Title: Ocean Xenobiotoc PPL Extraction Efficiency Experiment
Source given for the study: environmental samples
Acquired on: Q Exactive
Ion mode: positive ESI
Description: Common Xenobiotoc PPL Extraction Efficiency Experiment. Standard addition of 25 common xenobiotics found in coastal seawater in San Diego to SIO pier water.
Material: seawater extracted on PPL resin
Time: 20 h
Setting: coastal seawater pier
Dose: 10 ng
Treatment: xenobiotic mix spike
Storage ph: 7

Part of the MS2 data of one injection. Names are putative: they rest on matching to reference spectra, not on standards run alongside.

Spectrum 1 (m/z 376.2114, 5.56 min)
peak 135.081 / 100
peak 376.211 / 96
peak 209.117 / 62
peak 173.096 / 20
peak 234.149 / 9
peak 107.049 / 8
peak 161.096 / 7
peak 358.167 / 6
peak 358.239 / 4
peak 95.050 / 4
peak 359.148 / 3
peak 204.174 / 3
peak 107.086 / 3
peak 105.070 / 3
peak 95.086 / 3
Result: Likely formula C21H26O5 ([M+NH4]+, ion C21H30NO5+). Class: Benzene and substituted derivatives.
Peak formulas, by exact mass: 107.049: C7H7O+; 135.081: C9H11O+; 161.096: C11H13O+; 173.096: C12H13O+; 209.117: C12H17O3+ loss of C9H13NO2; 234.149: C14H20NO2+ loss of C7H10O3; 376.211: precursor

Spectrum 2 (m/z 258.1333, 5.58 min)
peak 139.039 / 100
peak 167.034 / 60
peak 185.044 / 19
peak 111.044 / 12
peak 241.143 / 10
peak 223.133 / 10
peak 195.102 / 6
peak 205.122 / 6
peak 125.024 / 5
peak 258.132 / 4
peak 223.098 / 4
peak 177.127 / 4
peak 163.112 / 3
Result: Likely formula C12H16O5 ([M+NH4]+, ion C12H20NO5+).
Peak formulas, by exact mass: 111.044: C6H7O2+ loss of C6H13NO3; 125.024: C6H5O3+ loss of C6H15NO2; 139.039: C7H7O3+ loss of C5H13NO2; 185.044: C8H9O5+ loss of C4H11N; 195.102: C11H15O3+ loss of CH5NO2; 258.132: precursor

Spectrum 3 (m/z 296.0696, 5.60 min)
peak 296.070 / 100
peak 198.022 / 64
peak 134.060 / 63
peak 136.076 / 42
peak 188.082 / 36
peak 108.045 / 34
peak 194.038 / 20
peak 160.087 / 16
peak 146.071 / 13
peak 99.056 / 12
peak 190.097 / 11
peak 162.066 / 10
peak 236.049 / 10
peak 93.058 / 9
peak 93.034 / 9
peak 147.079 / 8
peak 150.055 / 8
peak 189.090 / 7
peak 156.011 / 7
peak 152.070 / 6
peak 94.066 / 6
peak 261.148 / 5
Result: Putatively Acetyl-sulfamethoxazole (C12H13N3O4S, [M+H]+): c1(NC(C)=O)ccc(S(=O)(=O)Nc2cc(C)on2)cc1 Regioisomers cannot be ruled out by MS2. (Benzenoids / Benzene and substituted derivatives).
Peak formulas, by exact mass: 93.034: C6H5O+; 93.058: C6H7N+•; 94.066: C6H8N+; 99.056: C4H7N2O+ (*Nc1cc(C)on1); 108.045: C6H6NO+ loss of C6H8N2O3S; 134.060: C8H8NO+ (*c1ccc(NC(C)=O)cc1); 136.076: C8H10NO+ (*c1ccc(NC(C)=O)cc1); 146.071: C8H8N3+ loss of C4H6O4S; 147.079: C8H9N3+•; 150.055: C8H8NO2+ loss of C4H6N2O2S; 152.070: C8H10NO2+ loss of C4H4N2O2S; 156.011: C6H6NO2S+ loss of C6H8N2O2; 160.087: C9H10N3+ loss of C3H4O4S; 162.066: C8H8N3O+ loss of C4H6O3S; 188.082: C10H10N3O+ loss of C2H4O3S; 189.090: C10H11N3O+•; 190.097: C10H12N3O+ loss of C2H2O3S; 194.038: C8H8N3OS+ loss of C4H6O3; 198.022: C8H8NO3S+ (*S(=O)(=O)c1ccc(NC(C)=O)cc1); 236.049: C10H10N3O2S+ loss of C2H4O2; 296.070: precursor

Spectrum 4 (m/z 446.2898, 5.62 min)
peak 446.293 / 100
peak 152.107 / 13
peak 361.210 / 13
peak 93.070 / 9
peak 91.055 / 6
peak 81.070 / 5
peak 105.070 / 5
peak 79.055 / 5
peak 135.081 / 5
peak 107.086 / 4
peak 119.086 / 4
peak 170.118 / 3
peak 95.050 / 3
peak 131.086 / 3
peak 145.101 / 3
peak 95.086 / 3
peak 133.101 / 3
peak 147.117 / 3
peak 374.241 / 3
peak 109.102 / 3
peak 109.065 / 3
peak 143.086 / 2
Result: Tentative composition C26H40NO5+.
Peak formulas, by exact mass: 79.055: C6H7+; 81.070: C6H9+; 91.055: C7H7+; 93.070: C7H9+; 95.050: C6H7O+; 95.086: C7H11+; 105.070: C8H9+; 107.086: C8H11+; 109.065: C7H9O+; 109.102: C8H13+; 119.086: C9H11+; 131.086: C10H11+; 135.081: C9H11O+; 143.086: C11H11+; 145.101: C11H13+; 147.117: C11H15+; 152.107: C9H14NO+; 170.118: C9H16NO2+; 446.293: precursor

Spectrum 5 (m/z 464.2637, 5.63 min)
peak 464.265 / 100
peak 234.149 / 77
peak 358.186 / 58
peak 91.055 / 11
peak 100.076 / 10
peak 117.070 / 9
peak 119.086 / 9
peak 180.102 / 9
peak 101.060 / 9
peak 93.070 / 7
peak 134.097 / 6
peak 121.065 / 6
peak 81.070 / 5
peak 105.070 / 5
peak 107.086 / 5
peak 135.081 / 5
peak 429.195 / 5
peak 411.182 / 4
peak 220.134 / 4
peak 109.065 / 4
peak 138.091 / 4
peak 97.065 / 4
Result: The ion is C25H38NO7+.
Peak formulas, by exact mass: 81.070: C6H9+; 91.055: C7H7+; 93.070: C7H9+; 97.065: C6H9O+; 100.076: C5H10NO+; 101.060: C5H9O2+; 105.070: C8H9+; 107.086: C8H11+; 109.065: C7H9O+; 117.070: C9H9+; 119.086: C9H11+; 121.065: C8H9O+; 134.097: C9H12N+; 135.081: C9H11O+; 138.091: C8H12NO+; 180.102: C10H14NO2+; 220.134: C13H18NO2+; 234.149: C14H20NO2+; 358.186: C17H28NO7+ loss of C8H10; 464.265: precursor

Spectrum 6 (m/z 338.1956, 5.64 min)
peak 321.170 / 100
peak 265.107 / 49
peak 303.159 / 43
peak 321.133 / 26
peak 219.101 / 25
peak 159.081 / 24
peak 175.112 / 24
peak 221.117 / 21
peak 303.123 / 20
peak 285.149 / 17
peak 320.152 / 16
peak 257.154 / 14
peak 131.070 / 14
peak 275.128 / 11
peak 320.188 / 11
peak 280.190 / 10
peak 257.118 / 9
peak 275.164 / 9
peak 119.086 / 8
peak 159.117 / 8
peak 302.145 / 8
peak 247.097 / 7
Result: Likely formula C18H24O5 ([M+NH4]+, ion C18H28NO5+).
Peak formulas, by exact mass: 119.086: C9H11+; 131.070: C6H11O3+; 159.081: C11H11O+ loss of C7H17NO4; 159.117: C12H15+ loss of C6H13NO5; 175.112: C12H15O+ loss of C6H13NO4; 219.101: C13H15O3+ loss of C5H13NO2; 221.117: C13H17O3+ loss of C5H11NO2; 257.118: C16H17O3+ loss of C2H11NO2; 257.154: C17H21O2+ loss of CH7NO3; 265.107: C14H17O5+ loss of C4H11N; 275.128: C16H19O4+ loss of C2H9NO; 275.164: C17H23O3+ loss of CH5NO2; 280.190: C16H26NO3+ loss of C2H2O2; 285.149: C18H21O3+ loss of 2 H2O + NH3; 303.159: C18H23O4+ loss of H2O + NH3; 321.170: C18H25O5+ loss of NH3

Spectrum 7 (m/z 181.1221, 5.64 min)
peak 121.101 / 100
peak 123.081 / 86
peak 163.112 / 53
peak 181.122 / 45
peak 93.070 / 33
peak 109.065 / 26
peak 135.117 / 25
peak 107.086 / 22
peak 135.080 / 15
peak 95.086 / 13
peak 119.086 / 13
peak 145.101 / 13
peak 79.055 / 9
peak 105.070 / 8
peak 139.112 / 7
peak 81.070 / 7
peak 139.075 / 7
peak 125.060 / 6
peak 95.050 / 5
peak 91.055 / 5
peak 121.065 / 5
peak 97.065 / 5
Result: The ion is C11H17O2+.
Peak formulas, by exact mass: 79.055: C6H7+ loss of C5H10O2; 81.070: C6H9+ loss of C5H8O2; 91.055: C7H7+ loss of C4H10O2; 93.070: C7H9+ loss of C4H8O2; 95.050: C6H7O+ loss of C5H10O; 95.086: C7H11+ loss of C4H6O2; 97.065: C6H9O+ loss of C5H8O; 105.070: C8H9+ loss of C3H8O2; 107.086: C8H11+ loss of C3H6O2; 109.065: C7H9O+ loss of C4H8O; 119.086: C9H11+ loss of C2H6O2; 121.065: C8H9O+ loss of C3H8O; 125.060: C7H9O2+ loss of C4H8; 135.080: C9H11O+ loss of C2H6O; 135.117: C10H15+ loss of CH2O2; 139.075: C8H11O2+ loss of C3H6; 139.112: C9H15O+ loss of C2H2O; 145.101: C11H13+ loss of 2 H2O; 163.112: C11H15O+ loss of H2O; 181.122: precursor

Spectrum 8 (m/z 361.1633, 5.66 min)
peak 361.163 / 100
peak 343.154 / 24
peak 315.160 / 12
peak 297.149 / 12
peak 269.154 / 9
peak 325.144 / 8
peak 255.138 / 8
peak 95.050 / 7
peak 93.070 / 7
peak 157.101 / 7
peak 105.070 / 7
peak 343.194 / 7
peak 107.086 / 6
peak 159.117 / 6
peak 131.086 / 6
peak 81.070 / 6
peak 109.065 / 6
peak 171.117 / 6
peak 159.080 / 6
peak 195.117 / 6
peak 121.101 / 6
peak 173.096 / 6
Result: The ion is C20H25O6+.
Peak formulas, by exact mass: 81.070: C6H9+; 93.070: C7H9+; 95.050: C6H7O+; 105.070: C8H9+; 107.086: C8H11+; 109.065: C7H9O+; 131.086: C10H11+; 157.101: C12H13+; 159.080: C11H11O+; 159.117: C12H15+; 171.117: C13H15+ loss of C7H10O6; 173.096: C12H13O+ loss of C8H12O5; 195.117: C15H15+ loss of C5H10O6; 255.138: C17H19O2+ loss of C3H6O4; 269.154: C18H21O2+ loss of C2H4O4; 297.149: C19H21O3+ loss of CH2O2 + H2O; 315.160: C19H23O4+ loss of CH2O2; 325.144: C20H21O4+ loss of 2 H2O; 343.154: C20H23O5+ loss of H2O; 361.163: precursor

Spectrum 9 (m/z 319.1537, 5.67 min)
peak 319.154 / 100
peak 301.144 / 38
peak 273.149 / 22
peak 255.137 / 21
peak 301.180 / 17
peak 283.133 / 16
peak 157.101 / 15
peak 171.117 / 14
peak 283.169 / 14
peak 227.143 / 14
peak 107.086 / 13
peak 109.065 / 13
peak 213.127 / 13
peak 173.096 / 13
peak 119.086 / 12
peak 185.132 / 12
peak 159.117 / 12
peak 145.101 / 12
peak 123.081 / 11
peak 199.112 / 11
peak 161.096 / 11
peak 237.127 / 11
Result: The ion is C18H23O5+.
Peak formulas, by exact mass: 107.086: C8H11+; 109.065: C7H9O+; 119.086: C9H11+; 145.101: C11H13+ loss of C7H10O5; 157.101: C12H13+ loss of C6H10O5; 159.117: C12H15+ loss of C6H8O5; 161.096: C11H13O+ loss of C7H10O4; 171.117: C13H15+ loss of C5H8O5; 173.096: C12H13O+ loss of C6H10O4; 185.132: C14H17+ loss of C4H6O5; 199.112: C14H15O+ loss of C4H8O4; 213.127: C15H17O+ loss of C3H6O4; 227.143: C16H19O+ loss of C2H4O4; 237.127: C17H17O+ loss of CH6O4; 255.137: C17H19O2+ loss of CH2O2 + H2O; 273.149: C17H21O3+ loss of CH2O2; 283.133: C18H19O3+ loss of 2 H2O; 301.144: C18H21O4+ loss of H2O; 319.154: precursor

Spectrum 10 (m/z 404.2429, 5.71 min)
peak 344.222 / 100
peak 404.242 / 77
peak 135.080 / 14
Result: The ion is C23H34NO5+.
Peak formulas, by exact mass: 135.080: C9H11O+; 344.222: C21H30NO3+ loss of C2H4O2; 404.242: precursor

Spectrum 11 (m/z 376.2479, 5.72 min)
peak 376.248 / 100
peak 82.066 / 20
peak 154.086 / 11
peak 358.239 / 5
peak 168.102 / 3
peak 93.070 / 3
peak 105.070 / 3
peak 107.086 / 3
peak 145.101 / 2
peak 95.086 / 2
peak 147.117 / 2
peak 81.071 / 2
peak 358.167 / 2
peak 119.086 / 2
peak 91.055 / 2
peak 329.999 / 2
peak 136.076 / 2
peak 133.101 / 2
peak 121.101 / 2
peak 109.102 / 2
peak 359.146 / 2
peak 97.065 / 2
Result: The ion is C22H34NO4+.
Peak formulas, by exact mass: 81.071: C6H9+; 82.066: C5H8N+; 91.055: C7H7+; 93.070: C7H9+; 95.086: C7H11+; 97.065: C6H9O+; 105.070: C8H9+; 107.086: C8H11+; 109.102: C8H13+; 119.086: C9H11+; 136.076: C8H10NO+; 145.101: C11H13+; 147.117: C11H15+; 154.086: C8H12NO2+; 168.102: C9H14NO2+; 358.239: C22H32NO3+ loss of H2O; 376.248: precursor

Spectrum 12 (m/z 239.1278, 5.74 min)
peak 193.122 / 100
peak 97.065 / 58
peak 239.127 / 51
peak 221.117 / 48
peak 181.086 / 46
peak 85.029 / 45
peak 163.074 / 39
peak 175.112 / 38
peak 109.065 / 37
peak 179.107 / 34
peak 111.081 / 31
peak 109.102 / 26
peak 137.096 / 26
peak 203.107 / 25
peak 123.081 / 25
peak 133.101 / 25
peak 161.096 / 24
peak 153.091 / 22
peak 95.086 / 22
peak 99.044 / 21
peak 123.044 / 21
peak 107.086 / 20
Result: Unknown.

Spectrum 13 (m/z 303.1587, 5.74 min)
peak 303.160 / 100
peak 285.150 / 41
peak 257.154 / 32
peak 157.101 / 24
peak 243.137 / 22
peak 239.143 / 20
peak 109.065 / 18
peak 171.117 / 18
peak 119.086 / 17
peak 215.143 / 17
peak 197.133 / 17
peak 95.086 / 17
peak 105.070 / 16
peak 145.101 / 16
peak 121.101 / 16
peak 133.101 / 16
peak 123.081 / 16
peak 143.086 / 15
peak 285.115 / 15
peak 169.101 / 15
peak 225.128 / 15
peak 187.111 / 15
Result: The ion is C18H23O4+.
Peak formulas, by exact mass: 95.086: C7H11+; 105.070: C8H9+ loss of C10H14O4; 109.065: C7H9O+ loss of C11H14O3; 119.086: C9H11+ loss of C9H12O4; 143.086: C11H11+ loss of C7H12O4; 145.101: C11H13+ loss of C7H10O4; 157.101: C12H13+ loss of C6H10O4; 169.101: C13H13+ loss of C5H10O4; 171.117: C13H15+ loss of C5H8O4; 187.111: C13H15O+ loss of C5H8O3; 197.133: C15H17+ loss of C3H6O4; 215.143: C15H19O+ loss of C3H4O3; 225.128: C16H17O+ loss of C2H6O3; 239.143: C17H19O+ loss of CH2O2 + H2O; 257.154: C17H21O2+ loss of CH2O2; 285.150: C18H21O3+ loss of H2O; 303.160: precursor

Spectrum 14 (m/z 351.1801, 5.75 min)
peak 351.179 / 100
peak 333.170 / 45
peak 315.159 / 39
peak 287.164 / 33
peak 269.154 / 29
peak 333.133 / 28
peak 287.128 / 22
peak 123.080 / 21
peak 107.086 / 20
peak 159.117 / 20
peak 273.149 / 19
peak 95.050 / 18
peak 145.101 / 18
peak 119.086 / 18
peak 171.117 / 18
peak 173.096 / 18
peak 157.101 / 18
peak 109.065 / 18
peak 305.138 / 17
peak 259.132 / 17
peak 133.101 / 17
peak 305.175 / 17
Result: No confident match or formula.

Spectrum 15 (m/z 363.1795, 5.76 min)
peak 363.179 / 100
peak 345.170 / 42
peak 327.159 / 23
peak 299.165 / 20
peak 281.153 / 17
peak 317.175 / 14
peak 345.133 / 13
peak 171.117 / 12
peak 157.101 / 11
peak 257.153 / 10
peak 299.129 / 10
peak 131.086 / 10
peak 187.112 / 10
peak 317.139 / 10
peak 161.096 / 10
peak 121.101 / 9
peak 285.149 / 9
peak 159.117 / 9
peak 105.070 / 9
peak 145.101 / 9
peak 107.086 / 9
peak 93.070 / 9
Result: The ion is C20H27O6+.
Peak formulas, by exact mass: 93.070: C7H9+; 105.070: C8H9+; 107.086: C8H11+; 131.086: C10H11+; 145.101: C11H13+; 157.101: C12H13+; 159.117: C12H15+; 161.096: C11H13O+; 171.117: C13H15+ loss of C7H12O6; 187.112: C13H15O+ loss of C7H12O5; 281.153: C19H21O2+ loss of CH6O4; 285.149: C18H21O3+ loss of C2H6O3; 299.129: C18H19O4+ loss of C2H8O2; 299.165: C19H23O3+ loss of CH2O2 + H2O; 317.139: C18H21O5+ loss of C2H6O; 317.175: C19H25O4+ loss of CH2O2; 327.159: C20H23O4+ loss of 2 H2O; 345.170: C20H25O5+ loss of H2O; 363.179: precursor

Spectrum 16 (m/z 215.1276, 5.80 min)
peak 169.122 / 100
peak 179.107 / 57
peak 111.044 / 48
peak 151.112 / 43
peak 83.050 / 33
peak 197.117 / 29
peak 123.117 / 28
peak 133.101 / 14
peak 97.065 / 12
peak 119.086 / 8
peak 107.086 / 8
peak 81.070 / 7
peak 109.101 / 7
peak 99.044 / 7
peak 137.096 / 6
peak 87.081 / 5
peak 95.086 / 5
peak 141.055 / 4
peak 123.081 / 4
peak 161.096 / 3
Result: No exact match. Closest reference: Sebacic acid, O=C(O)CCCCCCCCC(=O)O ([M+H-H2O]+ 185.1172), shifted by +30.0106 (+CH2O). That gives C11H19O4+. The link is tentative.
Peak formulas, by exact mass: 81.070: C6H9+ loss of C5H10O4; 83.050: C5H7O+ loss of C6H12O3; 95.086: C7H11+ loss of C4H8O4; 97.065: C6H9O+ loss of C5H10O3; 107.086: C8H11+ loss of C3H8O4; 119.086: C9H11+ loss of C2H8O4; 137.096: C9H13O+ loss of C2H6O3; 151.112: C10H15O+ loss of CH2O2 + H2O; 161.096: C11H13O+ loss of 3 H2O; 169.122: C10H17O2+ loss of CH2O2; 179.107: C11H15O2+ loss of 2 H2O; 197.117: C11H17O3+ loss of H2O

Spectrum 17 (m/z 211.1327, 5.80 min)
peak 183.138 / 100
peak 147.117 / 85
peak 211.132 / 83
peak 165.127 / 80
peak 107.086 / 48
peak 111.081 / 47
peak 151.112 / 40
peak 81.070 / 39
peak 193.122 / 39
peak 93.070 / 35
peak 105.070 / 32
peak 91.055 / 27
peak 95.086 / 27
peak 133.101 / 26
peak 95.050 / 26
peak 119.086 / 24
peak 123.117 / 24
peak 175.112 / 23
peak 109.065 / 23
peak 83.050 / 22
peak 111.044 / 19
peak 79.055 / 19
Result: The ion is C12H19O3+.
Peak formulas, by exact mass: 79.055: C6H7+ loss of C6H12O3; 81.070: C6H9+ loss of C6H10O3; 83.050: C5H7O+ loss of C7H12O2; 91.055: C7H7+ loss of C5H12O3; 93.070: C7H9+ loss of C5H10O3; 95.050: C6H7O+ loss of C6H12O2; 95.086: C7H11+ loss of C5H8O3; 105.070: C8H9+ loss of C4H10O3; 107.086: C8H11+ loss of C4H8O3; 109.065: C7H9O+ loss of C5H10O2; 111.044: C6H7O2+ loss of C6H12O; 111.081: C7H11O+ loss of C5H8O2; 119.086: C9H11+ loss of C3H8O3; 123.117: C9H15+ loss of C3H4O3; 147.117: C11H15+ loss of CH2O2 + H2O; 151.112: C10H15O+ loss of C2H4O2; 165.127: C11H17O+ loss of CH2O2; 175.112: C12H15O+ loss of 2 H2O; 183.138: C11H19O2+ loss of CO; 193.122: C12H17O2+ loss of H2O; 211.132: precursor

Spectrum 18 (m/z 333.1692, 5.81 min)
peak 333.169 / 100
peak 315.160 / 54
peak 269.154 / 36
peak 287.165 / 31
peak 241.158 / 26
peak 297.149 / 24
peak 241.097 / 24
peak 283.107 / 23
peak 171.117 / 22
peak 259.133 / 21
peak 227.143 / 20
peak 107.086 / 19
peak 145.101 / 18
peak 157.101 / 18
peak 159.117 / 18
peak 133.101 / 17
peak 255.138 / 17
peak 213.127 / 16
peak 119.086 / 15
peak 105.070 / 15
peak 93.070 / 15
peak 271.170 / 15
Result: The ion is C19H25O5+.
Peak formulas, by exact mass: 93.070: C7H9+; 105.070: C8H9+; 107.086: C8H11+; 119.086: C9H11+; 145.101: C11H13+ loss of C8H12O5; 157.101: C12H13+ loss of C7H12O5; 159.117: C12H15+ loss of C7H10O5; 171.117: C13H15+ loss of C6H10O5; 213.127: C15H17O+ loss of C4H8O4; 227.143: C16H19O+ loss of C3H6O4; 241.158: C17H21O+ loss of C2H4O4; 255.138: C17H19O2+ loss of C2H6O3; 259.133: C16H19O3+ loss of C3H6O2; 269.154: C18H21O2+ loss of CH2O2 + H2O; 271.170: C18H23O2+ loss of CH2O3; 287.165: C18H23O3+ loss of CH2O2; 297.149: C19H21O3+ loss of 2 H2O; 315.160: C19H23O4+ loss of H2O; 333.169: precursor

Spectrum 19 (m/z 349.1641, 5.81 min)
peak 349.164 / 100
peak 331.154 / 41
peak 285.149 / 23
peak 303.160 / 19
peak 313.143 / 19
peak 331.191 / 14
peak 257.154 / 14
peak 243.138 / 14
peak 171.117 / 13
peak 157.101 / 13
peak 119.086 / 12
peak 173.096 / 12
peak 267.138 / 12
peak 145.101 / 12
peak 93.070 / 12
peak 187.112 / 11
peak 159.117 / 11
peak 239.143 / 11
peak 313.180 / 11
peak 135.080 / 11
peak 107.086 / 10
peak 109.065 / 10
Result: Likely formula C19H24O6 ([M+H]+, ion C19H25O6+).
Peak formulas, by exact mass: 93.070: C7H9+; 107.086: C8H11+; 109.065: C7H9O+; 119.086: C9H11+; 135.080: C9H11O+; 145.101: C11H13+; 157.101: C12H13+ loss of C7H12O6; 159.117: C12H15+ loss of C7H10O6; 171.117: C13H15+ loss of C6H10O6; 173.096: C12H13O+ loss of C7H12O5; 187.112: C13H15O+ loss of C6H10O5; 239.143: C17H19O+ loss of C2H6O5; 243.138: C16H19O2+ loss of C3H6O4; 257.154: C17H21O2+ loss of C2H4O4; 267.138: C18H19O2+ loss of CH6O4; 285.149: C18H21O3+ loss of CH2O2 + H2O; 303.160: C18H23O4+ loss of CH2O2; 313.143: C19H21O4+ loss of 2 H2O; 331.154: C19H23O5+ loss of H2O; 349.164: precursor

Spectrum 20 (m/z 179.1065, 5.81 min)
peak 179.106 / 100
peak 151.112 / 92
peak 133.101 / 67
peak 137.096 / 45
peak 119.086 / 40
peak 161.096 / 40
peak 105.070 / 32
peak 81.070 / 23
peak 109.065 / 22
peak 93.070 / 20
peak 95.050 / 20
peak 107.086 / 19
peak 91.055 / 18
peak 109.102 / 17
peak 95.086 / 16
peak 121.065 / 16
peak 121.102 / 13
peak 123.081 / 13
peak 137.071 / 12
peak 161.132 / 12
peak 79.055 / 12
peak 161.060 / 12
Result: The ion is C11H15O2+.
Peak formulas, by exact mass: 79.055: C6H7+ loss of C5H8O2; 81.070: C6H9+ loss of C5H6O2; 91.055: C7H7+ loss of C4H8O2; 93.070: C7H9+ loss of C4H6O2; 95.050: C6H7O+ loss of C5H8O; 95.086: C7H11+ loss of C4H4O2; 105.070: C8H9+ loss of C3H6O2; 107.086: C8H11+ loss of C3H4O2; 109.065: C7H9O+ loss of C4H6O; 109.102: C8H13+ loss of C3H2O2; 119.086: C9H11+ loss of C2H4O2; 121.065: C8H9O+ loss of C3H6O; 137.096: C9H13O+ loss of C2H2O; 151.112: C10H15O+ loss of CO; 161.096: C11H13O+ loss of H2O; 179.106: precursor

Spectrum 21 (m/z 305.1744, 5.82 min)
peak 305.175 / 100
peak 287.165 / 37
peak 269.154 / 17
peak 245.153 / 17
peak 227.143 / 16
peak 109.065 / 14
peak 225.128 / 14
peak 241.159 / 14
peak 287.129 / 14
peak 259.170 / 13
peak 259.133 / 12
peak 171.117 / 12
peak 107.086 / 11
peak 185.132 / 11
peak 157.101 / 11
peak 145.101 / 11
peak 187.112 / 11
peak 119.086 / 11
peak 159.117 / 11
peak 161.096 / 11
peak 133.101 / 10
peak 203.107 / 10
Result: The ion is C18H25O4+.
Peak formulas, by exact mass: 107.086: C8H11+ loss of C10H14O4; 109.065: C7H9O+ loss of C11H16O3; 119.086: C9H11+ loss of C9H14O4; 145.101: C11H13+ loss of C7H12O4; 157.101: C12H13+ loss of C6H12O4; 159.117: C12H15+ loss of C6H10O4; 161.096: C11H13O+ loss of C7H12O3; 171.117: C13H15+ loss of C5H10O4; 185.132: C14H17+ loss of C4H8O4; 187.112: C13H15O+ loss of C5H10O3; 203.107: C13H15O2+ loss of C5H10O2; 225.128: C16H17O+ loss of C2H8O3; 227.143: C16H19O+ loss of C2H6O3; 241.159: C17H21O+ loss of CH2O2 + H2O; 245.153: C16H21O2+ loss of C2H4O2; 259.133: C16H19O3+ loss of C2H6O; 259.170: C17H23O2+ loss of CH2O2; 269.154: C18H21O2+ loss of 2 H2O; 287.165: C18H23O3+ loss of H2O; 305.175: precursor

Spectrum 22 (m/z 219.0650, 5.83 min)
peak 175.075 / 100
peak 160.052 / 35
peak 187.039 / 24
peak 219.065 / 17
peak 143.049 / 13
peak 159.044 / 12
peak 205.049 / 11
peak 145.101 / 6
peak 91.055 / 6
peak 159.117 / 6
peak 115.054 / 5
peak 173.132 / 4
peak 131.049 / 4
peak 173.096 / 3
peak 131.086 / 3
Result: The ion is C12H11O4+.
Peak formulas, by exact mass: 91.055: C7H7+ loss of C5H4O4; 115.054: C9H7+ loss of C3H4O4; 143.049: C10H7O+ loss of C2H4O3; 159.044: C10H7O2+ loss of C2H4O2; 160.052: C10H8O2+•; 175.075: C11H11O2+ loss of CO2; 187.039: C11H7O3+ loss of CH4O; 205.049: C11H9O4+ loss of CH2; 219.065: precursor

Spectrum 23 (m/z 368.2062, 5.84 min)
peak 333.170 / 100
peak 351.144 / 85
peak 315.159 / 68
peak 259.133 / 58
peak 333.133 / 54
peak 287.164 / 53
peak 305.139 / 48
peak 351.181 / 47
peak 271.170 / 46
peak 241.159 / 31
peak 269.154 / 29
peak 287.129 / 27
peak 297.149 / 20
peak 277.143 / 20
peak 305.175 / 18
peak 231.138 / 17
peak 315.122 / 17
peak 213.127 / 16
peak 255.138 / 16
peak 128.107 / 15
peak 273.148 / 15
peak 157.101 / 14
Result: Likely formula C19H26O6 ([M+NH4]+, ion C19H30NO6+).
Peak formulas, by exact mass: 157.101: C12H13+; 231.138: C15H19O2+ loss of C4H11NO4; 241.159: C17H21O+ loss of C2H9NO5; 255.138: C17H19O2+ loss of C2H11NO4; 259.133: C16H19O3+ loss of C3H11NO3; 269.154: C18H21O2+ loss of CH9NO4; 271.170: C18H23O2+ loss of CH7NO4; 273.148: C17H21O3+ loss of C2H9NO3; 277.143: C16H21O4+ loss of C3H9NO2; 287.129: C17H19O4+ loss of C2H11NO2; 287.164: C18H23O3+ loss of CH7NO3; 297.149: C19H21O3+ loss of H9NO3; 305.139: C17H21O5+ loss of C2H9NO; 305.175: C18H25O4+ loss of CH5NO2; 315.159: C19H23O4+ loss of 2 H2O + NH3; 333.170: C19H25O5+ loss of H2O + NH3; 351.181: C19H27O6+ loss of NH3

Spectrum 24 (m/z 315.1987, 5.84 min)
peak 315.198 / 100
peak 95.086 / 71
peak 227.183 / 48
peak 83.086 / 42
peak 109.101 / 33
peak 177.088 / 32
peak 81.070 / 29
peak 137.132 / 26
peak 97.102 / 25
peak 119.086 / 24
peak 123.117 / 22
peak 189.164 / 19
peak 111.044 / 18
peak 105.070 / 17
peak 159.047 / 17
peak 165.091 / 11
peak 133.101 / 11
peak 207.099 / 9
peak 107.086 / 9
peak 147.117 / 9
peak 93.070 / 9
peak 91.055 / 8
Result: Formula only (level 4): ion C17H31O3S+; adduct uncertain.
Peak formulas, by exact mass: 81.070: C6H9+; 83.086: C6H11+; 91.055: C7H7+; 93.070: C7H9+; 95.086: C7H11+; 97.102: C7H13+; 105.070: C8H9+; 107.086: C8H11+; 109.101: C8H13+; 111.044: C6H7O2+; 119.086: C9H11+ loss of C8H20O3S; 123.117: C9H15+ loss of C8H16O3S; 137.132: C10H17+ loss of C7H14O3S; 147.117: C11H15+ loss of C6H16O3S; 159.047: C7H11O2S+ loss of C10H20O; 165.091: C10H13O2+ loss of C7H18OS; 189.164: C14H21+ loss of C3H10O3S; 227.183: C14H27S+ loss of C3H4O3; 315.198: precursor

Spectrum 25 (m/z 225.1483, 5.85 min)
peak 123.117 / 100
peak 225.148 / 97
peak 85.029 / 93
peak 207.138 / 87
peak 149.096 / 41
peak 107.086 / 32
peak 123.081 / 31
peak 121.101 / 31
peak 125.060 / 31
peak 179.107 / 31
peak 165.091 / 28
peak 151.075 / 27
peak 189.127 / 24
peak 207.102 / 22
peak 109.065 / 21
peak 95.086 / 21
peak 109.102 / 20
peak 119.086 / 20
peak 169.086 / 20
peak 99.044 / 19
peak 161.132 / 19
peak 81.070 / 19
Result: Likely formula C13H20O3 ([M+H]+, ion C13H21O3+).
Peak formulas, by exact mass: 81.070: C6H9+ loss of C7H12O3; 85.029: C4H5O2+ loss of C9H16O; 95.086: C7H11+ loss of C6H10O3; 99.044: C5H7O2+ loss of C8H14O; 107.086: C8H11+ loss of C5H10O3; 109.065: C7H9O+ loss of C6H12O2; 109.102: C8H13+ loss of C5H8O3; 119.086: C9H11+ loss of C4H10O3; 123.117: C9H15+ loss of C4H6O3; 125.060: C7H9O2+ loss of C6H12O; 149.096: C10H13O+ loss of C3H8O2; 151.075: C9H11O2+ loss of C4H10O; 161.132: C12H17+ loss of CH2O2 + H2O; 165.091: C10H13O2+ loss of C3H8O; 169.086: C9H13O3+ loss of C4H8; 179.107: C11H15O2+ loss of C2H6O; 189.127: C13H17O+ loss of 2 H2O; 207.138: C13H19O2+ loss of H2O; 225.148: precursor
